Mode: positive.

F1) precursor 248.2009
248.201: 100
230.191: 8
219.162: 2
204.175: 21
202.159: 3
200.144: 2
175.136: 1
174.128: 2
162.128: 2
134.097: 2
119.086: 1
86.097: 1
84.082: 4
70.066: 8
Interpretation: Ion formula C16H26NO+; adduct and structure open. Confidence 0.98. Energy setting: 27.5.
Chance of each structure for C16H25NO [M+H]+: 12-epi-lycopodine, CC1CC2CC(=O)C3CCCN4CCCC2C34C1 (41%); CC1C=C2N3CCCC4C(O)CC(C1)C24CCC3 (12%); other (47%)
Peaks: 70.066 C4H8N+; 84.082 C5H10N+; 86.097 C5H12N+; 119.086 C9H11+; 134.097 C9H12N+; 162.128 C11H16N+; 174.128 C12H16N+; 200.144 C14H18N+; 202.159 C14H20N+; 204.175 C14H22N+; 219.162 C14H21NO+•; 230.191 C16H24N+; 248.201 C16H26NO+ precursor

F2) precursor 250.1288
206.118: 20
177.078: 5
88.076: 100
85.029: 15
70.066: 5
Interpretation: C10H20NO6+; most likely C10H19NO6 as [M+H]+. No structure assigned. Confidence 0.92. Energy setting: 27.5.
Chance of each structure for C10H19NO6 [M+H]+: 2-(hydroxymethyl)-6-morpholin-4-yloxane-3,4,5-triol, OCC1OC(N2CCOCC2)C(O)C(O)C1O (9%); N-[3,4,5-trihydroxy-6-(hydroxymethyl)oxan-2-yl]butanamide, CCCC(=O)NC1OC(CO)C(O)C(O)C1O (3%); other (88%)
Peaks: 70.066 C4H8N+; 85.029 C4H5O2+; 88.076 C4H10NO+

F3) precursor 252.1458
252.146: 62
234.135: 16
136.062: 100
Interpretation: C11H18N5O2+; most likely C11H17N5O2 as [M+H]+. No structure assigned. Confidence 0.87. Energy setting: 27.5.
Peaks: 136.062 C5H6N5+; 234.135 C11H16N5O+; 252.146 C11H18N5O2+ precursor

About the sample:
Source given for the study: Sedum alfredii
Acquired on: Q Exactive
Dataset: Reference metabolome of Sedum alfredii, several tissues, redundant spectra removed
